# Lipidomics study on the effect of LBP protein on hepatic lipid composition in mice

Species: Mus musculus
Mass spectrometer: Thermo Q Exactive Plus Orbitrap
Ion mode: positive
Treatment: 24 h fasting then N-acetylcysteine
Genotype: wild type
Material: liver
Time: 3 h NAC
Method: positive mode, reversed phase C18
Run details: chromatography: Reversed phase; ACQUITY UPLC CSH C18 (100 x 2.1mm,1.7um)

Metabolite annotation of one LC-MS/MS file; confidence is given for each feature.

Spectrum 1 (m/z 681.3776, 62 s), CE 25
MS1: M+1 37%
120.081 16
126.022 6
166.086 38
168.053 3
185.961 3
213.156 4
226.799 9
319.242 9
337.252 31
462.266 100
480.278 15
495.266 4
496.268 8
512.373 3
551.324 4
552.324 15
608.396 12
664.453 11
Unknown.

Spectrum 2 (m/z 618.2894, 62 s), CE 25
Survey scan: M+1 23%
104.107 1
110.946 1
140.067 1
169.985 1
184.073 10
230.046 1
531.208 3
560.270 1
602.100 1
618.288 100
Unassigned.

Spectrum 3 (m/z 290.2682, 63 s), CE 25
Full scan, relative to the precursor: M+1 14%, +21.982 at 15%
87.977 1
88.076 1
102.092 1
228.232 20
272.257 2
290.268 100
Likely formula C16H35NO3 ([M+H]+, ion C16H36NO3+).
Peak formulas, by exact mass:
88.076 C4H10NO+
102.092 C5H12NO+
228.232 C14H30NO+ (C2H6O2 lost)
290.268 C16H36NO3+ (precursor)
Candidates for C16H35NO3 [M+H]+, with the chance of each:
N,N-bis(2-hydroxyethyl)dodecan-1-amine oxide, CCCCCCCCCCCC[N+]([O-])(CCO)CCO (23%)
2-[decyl-[2-(2-hydroxyethoxy)ethyl]amino]ethanol, CCCCCCCCCCN(CCO)CCOCCO (21%)
1-[bis(2-hydroxyethyl)amino]dodecan-2-ol, CCCCCCCCCCC(O)CN(CCO)CCO (5%)
none of these (51%)

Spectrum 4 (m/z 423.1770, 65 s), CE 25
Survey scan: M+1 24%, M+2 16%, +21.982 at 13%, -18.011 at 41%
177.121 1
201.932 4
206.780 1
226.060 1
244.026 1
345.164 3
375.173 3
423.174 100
Not annotated.

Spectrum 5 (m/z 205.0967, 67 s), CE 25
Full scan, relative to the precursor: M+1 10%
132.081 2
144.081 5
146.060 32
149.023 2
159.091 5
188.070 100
C11H12N2O2, seen as [M+H]+. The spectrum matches Tryptophan, NC(Cc1c[nH]c2ccccc12)C(=O)O (MSI level 2). Ambiguous: O=C(O)CNCc1c[nH]c2ccccc12 fits too. Belongs to Indoles and derivatives.
Peak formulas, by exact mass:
132.081 C9H10N+ (C2H3NO2 lost)
144.081 C10H10N+ (CH3NO2 lost)
146.060 C9H8NO+ (C2H5NO lost)
159.091 C10H11N2+ (CH2O2 lost)
188.070 C11H10NO2+ (NH3 lost)

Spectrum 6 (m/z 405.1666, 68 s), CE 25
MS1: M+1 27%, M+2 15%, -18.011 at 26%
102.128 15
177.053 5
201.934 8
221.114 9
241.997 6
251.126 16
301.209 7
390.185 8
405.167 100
No annotation.

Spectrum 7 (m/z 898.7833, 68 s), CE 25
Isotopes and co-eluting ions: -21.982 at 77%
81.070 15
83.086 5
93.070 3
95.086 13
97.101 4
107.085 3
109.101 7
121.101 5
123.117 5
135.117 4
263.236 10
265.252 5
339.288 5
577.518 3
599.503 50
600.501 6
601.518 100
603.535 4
Level 3: TG 54:5 | C57H100O6 | [M+NH4]+. Only the total of carbons and double bonds is known.
Peak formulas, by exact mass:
81.070 C6H9+
83.086 C6H11+
95.086 C7H11+
97.101 C7H13+
109.101 C8H13+
121.101 C9H13+
123.117 C9H15+
263.236 C18H31O+
599.503 C39H67O4+
600.501 C38H66NO4+
601.518 C39H69O4+

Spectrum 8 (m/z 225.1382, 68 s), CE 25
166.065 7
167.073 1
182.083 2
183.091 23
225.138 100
Likely formula C15H16N2 ([M+H]+, ion C15H17N2+).
Peak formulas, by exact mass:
166.065 C12H8N+ (C3H9N lost)
183.091 C12H11N2+ (C3H6 lost)
225.138 C15H17N2+ (precursor)

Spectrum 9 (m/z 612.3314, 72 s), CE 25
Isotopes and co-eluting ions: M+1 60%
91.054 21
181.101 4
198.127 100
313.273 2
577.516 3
No annotation.

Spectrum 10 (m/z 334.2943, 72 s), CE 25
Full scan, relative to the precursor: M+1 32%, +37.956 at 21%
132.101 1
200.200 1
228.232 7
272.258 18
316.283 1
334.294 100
The ion is C18H40NO4+.
Peak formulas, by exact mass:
228.232 C14H30NO+
272.258 C16H34NO2+ (C2H6O2 lost)
334.294 C18H40NO4+ (precursor)

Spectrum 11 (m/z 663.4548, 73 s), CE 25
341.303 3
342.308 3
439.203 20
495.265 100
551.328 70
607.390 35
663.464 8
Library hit: Tris(2,4-di-tert-butylphenyl)phosphate; C42H63O4P; [M+H]+; CC(C)(C)c1ccc(OP(=O)(Oc2ccc(C(C)(C)C)cc2C(C)(C)C)Oc2ccc(C(C)(C)C)cc2C(C)(C)C)c(C(C)(C)C)c1. Class: Organic acids and derivatives > Organic phosphoric acids and derivatives.
Peak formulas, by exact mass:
439.203 C26H32O4P+
495.265 C30H40O4P+
551.328 C34H48O4P+
607.390 C38H56O4P+ (C4H8 lost)

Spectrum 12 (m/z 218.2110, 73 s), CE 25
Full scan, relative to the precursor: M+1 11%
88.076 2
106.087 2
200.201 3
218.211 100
The ion is C12H28NO2+.
Peak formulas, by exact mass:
200.201 C12H26NO+ (H2O lost)
218.211 C12H28NO2+ (precursor)
